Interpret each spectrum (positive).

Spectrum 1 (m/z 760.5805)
strong (>30%): 184.0738
medium (5-30%): 184.1067 185.0755 204.0910 340.2109 [C18H30NO5+] 438.1923 186.0792 199.0533 675.1104 325.1721 342.2967 [C20H40NO3+] 343.1279 [C16H24O6P+] 134.9998 437.1988 654.9494 104.1030 218.8312 587.9174 336.7804 342.9958 453.2810 124.9997 [C2H6O4P+] 198.8599 384.2473 [C17H39NO6P+] 441.1117 628.7727 311.1216 505.1636 633.0817 395.9706 469.1443 758.5490 411.8341 422.3200 452.8156 591.7458
Assignment: PC 34:1, C42H82NO8P, [M+H]+; phosphatidylcholine by its class-specific fragments. Sum composition; the individual chains are not resolved. RT = 373 s

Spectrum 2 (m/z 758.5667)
strong (>30%): 184.0722
medium (5-30%): 185.0784 320.2653 277.2185 370.8638 124.9974 276.0250 [C9H11NO7P+] 561.9136 603.2220 133.0299 372.1665 179.8705 402.9548 322.2677 696.4943 [C39H71NO7P+ (loss of C3H10O)] 232.0881 511.3072 290.1582 411.0878 573.4843 [C37H65O4+] 598.3400 665.1937 572.4089 662.6378 313.1759 [C13H30O6P+] 714.0151 183.9080 284.2859 426.2463 625.1337 224.8709 415.0916 457.0169 522.2646 523.2562 668.0062
Assignment: phosphatidylcholine; PC 34:2; C42H80NO8P; [M+H]+. RT = 389 s

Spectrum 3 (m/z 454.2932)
strong (>30%): 313.2730 [C19H37O3+] 282.2772 [C18H36NO+]
medium (5-30%): 314.2772 155.0106 [C3H8O5P+] 98.9816 283.2806 380.3218 85.0650 [C5H9O+] 100.1259 173.0176 88.0760 [C4H10NO+] 282.1321 80.0569 95.0858 [C7H11+] 295.2154 93.0681 [C7H9+] 97.0665 97.1037 148.0455 85.0980 155.0338 [C7H7O4+] 314.3311 113.1318 [C8H17+] 257.2430 239.2321 112.9691 175.1434 218.9018
weak (<5%): 294.9832 315.2876 [C19H39O3+] 185.1287 99.1160 [C7H15+] 371.1667 410.2382 128.0450 256.9124
Assignment: lysophosphatidylethanolamine; LPE 16:0; C21H44NO7P; [M+H]+. RT = 403 s

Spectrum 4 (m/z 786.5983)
strong (>30%): 184.0737
medium (5-30%): 786.6004 [C44H85NO8P+ (precursor)] 605.5439 185.0770 667.4939 504.9632 115.0941 89.0554 752.4894 137.9259 633.2325 86.0990 101.0650 600.5313 [C39H70NO3+] 176.2001 784.5879 333.0991 146.9809 413.2621 673.2738 767.4606 271.0971 [C16H15O4+] 164.0114 542.4786 [C32H64NO5+]
weak (<5%): 644.9060 462.9267 725.5627 242.2764 115.0770 288.9275 384.8987 537.0568 724.9363 487.9031 762.9516 782.5403
Assignment: Composition C44H85NO8P+; not identified further. Estimated probability 1.00. RT = 425 s

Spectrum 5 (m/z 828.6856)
strong (>30%): 184.0727
medium (5-30%): 551.5121 185.0832 204.0825 264.2688 [C18H34N+] 176.0679 184.1031 86.0948 [C5H12N+] 265.2697 283.0256 313.2711 [C19H37O3+] 178.1154 605.5486 [C39H73O4+] 663.7440 332.0981 415.1324 648.6167 459.8902 312.2586 364.2558 630.6073 742.4885 279.1582 [C16H23O4+] 551.2544 526.3030 714.2705 345.2341 631.6221 385.1688 491.3906 645.4858 [C36H70O7P+] 314.9798 351.2733 546.3564 [C28H53NO7P+] 679.2849 780.5720
Assignment: [M+H]+ of PC O-40:2, C48H94NO7P (rule-based lipid annotation). RT = 452 s

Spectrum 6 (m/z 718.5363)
strong (>30%): 184.0741 575.5032 [C37H67O4+] 577.5215 [C37H69O4+]
medium (5-30%): 576.5062 149.1263 308.2917 [C20H38NO+] 578.5188 306.2776 [C20H36NO+] 579.5426 95.0811 83.0874 337.2717 [C21H37O3+] 579.6025 615.8062 135.1178 [C10H15+] 330.9692 239.2382 [C16H31O+] 264.2719 339.2879 [C21H39O3+] 454.2893 [C21H45NO7P+] 97.0998 [C7H13+] 110.1036 173.0531 461.1704 466.1442 325.2692 107.0854 [C8H11+] 263.2301 142.9504 150.1427 282.2826 329.1346 361.8624 125.0331 377.7408 604.3710
Assignment: Composition C39H77NO8P+; not identified further. Estimated probability 0.97. RT = 470 s

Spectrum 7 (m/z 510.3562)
strong (>30%): 369.3358 [C23H45O3+]
medium (5-30%): 370.3412 338.3448 451.3412 114.0918 [C6H12NO+] 155.0118 145.1191 283.2220 267.1935 [C16H27O3+] 95.0811 152.0021 270.2893 268.9283 157.1251 311.2903 277.1364 229.0069 250.1081 281.2484 [C18H33O2+] 98.9855 231.1235 339.3484 407.3570 161.0186 277.2092 392.9706 258.3070 293.2994 243.2117 [C18H27+] 262.9442 143.0813 275.1115
Assignment: [M+H]+ of LPE 20:0, C25H52NO7P (rule-based lipid annotation). RT = 484 s

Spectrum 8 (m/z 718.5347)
strong (>30%): 184.0726 575.5079 577.5168 [C37H69O4+] 576.5078 [C33H71NO4P+]
medium (5-30%): 578.5206 185.0782 263.2346 [C18H31O+] 579.5297 [C37H71O4+] 135.1154 [C10H15+] 313.2697 239.2347 [C16H31O+] 166.8955 109.1012 [C8H13+] 265.2502 [C18H33O+] 95.0837 576.5781 121.1001 [C9H13+] 137.1346 306.2794 [C20H36NO+] 302.3728 123.8953 296.0871 [C10H19NO7P+] 114.0132 124.9997 [C2H6O4P+] 158.9617 264.2511 582.3207 236.8979 503.2668 620.5308 [C35H75NO5P+ (loss of C4H2O3)] 86.0967 [C5H12N+] 325.2117 [C15H34O5P+] 407.2002 580.5516 377.2849 [C27H37O+] 338.2852 [C24H36N+]
Assignment: Composition C39H77NO8P+; not identified further. Estimated probability 0.99. RT = 514 s

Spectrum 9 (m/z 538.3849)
strong (>30%): 397.3680 [C25H49O3+] 284.2975
medium (5-30%): 523.5192 282.2773 [C18H36NO+] 299.3063 266.2853 [C18H36N+] 522.5278 252.2691 [C17H34N+] 256.2606 [C16H34NO+] 398.3695 109.0984 183.1219 524.5327 117.0923 252.8694 264.2655 [C18H34N+] 320.2480 124.1212 283.2586 252.0640 155.0092 [C3H8O5P+] 213.1086 239.1674 229.1271 276.7426 317.1571 151.1528 267.1707 [C12H28O4P+] 83.0711 93.0740 123.1157 [C9H15+] 214.0469 [C5H13NO6P+] 298.3078 [C19H40NO+] 134.0178 281.3015 394.9748
Assignment: Level 3: LPE 22:0 | C27H56NO7P | [M+H]+. The spectrum gives chain length, not branching or attachment site. RT = 524 s

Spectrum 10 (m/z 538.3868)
strong (>30%): 397.3670 [C25H49O3+] 398.3725
medium (5-30%): 282.2753 283.2646 [C18H35O2+] 284.2905 155.0096 [C3H8O5P+] 216.0596 256.2614 [C16H34NO+] 266.2840 [C18H36N+] 367.3739 522.5157 209.0708 433.7610 425.3933 523.5221 399.3658 107.0853 [C8H11+] 123.1198 281.2912 396.3464 [C24H46NO3+] 97.0986 299.2937 [C19H39O2+] 135.1292 154.0823 522.5565 125.0774 149.1310 [C11H17+] 366.3762 133.0896 341.3495 355.0650 520.4139 253.1020 327.1753 242.2946 99.0015
Assignment: Fragments are those of a lysophosphatidylethanolamine. Mass fits LPE 22:0, C27H56NO7P, as [M+H]+. RT = 532 s

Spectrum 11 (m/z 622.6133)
strong (>30%): 264.2672 [C18H34N+]
medium (5-30%): 282.2770 [C18H36NO+] 252.2692 [C17H34N+] 265.2711 184.0700 503.3158 159.1196 181.1126 78.9950 606.3613 602.4370 339.2840 607.6101 620.4614 620.5851 209.0479 586.5867 [C40H76NO+ (loss of 2 H2O)] 339.3373 154.1170 185.0746 439.4142 [C28H55O3+] 450.8467 180.9200 541.0068 283.2853 466.2984 382.3132 558.3575 561.3583 348.2955 603.6476 435.2654 604.6052 [C40H78NO2+ (loss of H2O)] 280.1623 463.3156 562.5223
Assignment: Lipid: Cer 18:1;O2/22:0 (C40H79NO3, [M+H]+). Double-bond positions are not determined. RT = 557 s

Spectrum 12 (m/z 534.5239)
strong (>30%): 282.2787 [C18H36NO+] 264.2682 [C18H34N+]
medium (5-30%): 51.9803 231.0752 357.2489 475.0318 453.2393 132.1032 171.0792 242.8522 210.0985 276.1742 397.3568 240.1092 281.2932 378.2898 195.1132 404.2096 532.4141 183.1220 309.1616 478.3389 348.1289 238.7926 208.1266 477.2135 279.1587 362.0516 142.0796 296.2926 [C19H38NO+] 325.2442 283.2726 255.2490 376.3012 532.1985 224.1179
Assignment: Fragments are those of a ceramide. Mass fits Cer 18:1;O2/17:0, C35H69NO3, as [M+H-H2O]+. RT = 570 s

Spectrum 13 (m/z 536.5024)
strong (>30%): 282.2776 [C18H36NO+] 264.2656 [C18H34N+] 254.2789
medium (5-30%): 252.2691 [C17H34N+] 281.2876 520.6180 265.2741 268.1949 130.0795 282.3195 123.1198 131.0860 [C10H11+] 164.1538 437.1792 317.1532 142.1671 173.1313 [C13H17+] 184.8907 183.1218 253.2632 143.1024 117.8442 216.1458 464.5158 [C32H66N+ (loss of C2O3)] 292.2616 [C19H34NO+] 329.3218 166.1002 310.3121 [C20H40NO+] 299.3049 207.1123 300.3126 80.0053 177.1166 280.2753 276.9176 335.1735
Assignment: Fragments are those of a ceramide. Mass fits Cer 18:1;O2/16:1, C34H65NO3, as [M+H]+. RT = 710 s

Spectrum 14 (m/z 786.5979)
strong (>30%): 184.0733
medium (5-30%): 185.0800 [C9H13O4+] 786.6077 731.5823 647.4977 [C36H72O7P+] 511.3977 145.0878 783.5942 210.1081 599.4983 784.5934 157.0801 119.0840 [C9H11+] 782.5623 619.5534 784.6542 213.1155 201.1850 [C12H25O2+] 111.1133 469.3555 124.9997 [C2H6O4P+] 180.9735 189.1096
weak (<5%): 670.8203 502.3619 [C27H53NO5P+] 275.2003 [C18H27O2+] 746.4102 606.5424 [C38H72NO4+] 657.5059 755.4745 419.3107 [C26H43O4+] 447.2872 [C23H44O6P+] 649.4973 724.4434 779.5842 143.9382
Assignment: [M+H]+ of PC 36:2, C44H84NO8P (rule-based lipid annotation). RT = 713 s

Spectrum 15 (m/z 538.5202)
strong (>30%): 264.2687 [C18H34N+]
medium (5-30%): 282.2797 [C18H36NO+] 265.2726 252.2692 [C17H34N+] 283.2815
weak (<5%): 299.3078 281.2937 284.2824 254.2809 264.3107 266.2769 256.2648 310.3056 492.5480
Assignment: Fragments are those of a ceramide. Mass fits Cer 18:1;O2/16:0, C34H67NO3, as [M+H]+. Double-bond positions are not determined. RT = 751 s

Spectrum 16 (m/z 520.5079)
strong (>30%): 264.2682 [C18H34N+]
medium (5-30%): 265.2695 252.2692 [C17H34N+] 109.1025 96.9197 190.1581 [C13H20N+] 253.2647 236.2498 270.3088 202.1279 478.9867 481.2647 499.2526 181.9483 258.2941 283.2821 502.5003 [C34H64NO+ (loss of H2O)] 149.0170 111.0798 [C7H11O+] 239.1490 271.1461 282.2736 295.2156 280.2856 520.5006 322.3182 135.1201 158.9643 518.5206 133.0897 455.1031 510.4184 299.3387 371.4389 471.3647 504.5119
Assignment: [M+H-H2O]+ of Cer 18:1;O2/16:0, C34H67NO3 (rule-based lipid annotation). RT = 751 s

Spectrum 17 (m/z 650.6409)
strong (>30%): 264.2675 [C18H34N+]
medium (5-30%): 252.2668 [C17H34N+] 265.2710 282.2794 [C18H36NO+] 368.3867 [C24H50NO+] 630.6101 647.6327 648.6281 253.2699 632.6310 [C42H82NO2+ (loss of H2O)] 633.6312
weak (<5%): 94.0680 121.1011 [C9H13+] 612.5953 266.2733 151.0646 98.9833 206.7662 393.3167 109.1024 140.9678 263.2339 614.6586 119.0839 124.1210 306.2702 173.1339 277.2109 455.1746 463.3665 631.6307 102.8674 264.1797 268.9506 284.2856 647.4308
Assignment: ceramide; Cer 18:1;O2/24:0; C42H83NO3; [M+H]+. Double-bond positions are not determined. RT = 763 s

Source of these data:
Species named by the depositors: Homo sapiens
Acquired on: maXis
Preparation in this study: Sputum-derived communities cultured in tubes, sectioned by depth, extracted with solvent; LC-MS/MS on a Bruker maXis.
Material: sputum culture section
Treatment: untreated
Title: 3D WinCF Tubes
Tags: cystic fibrosis
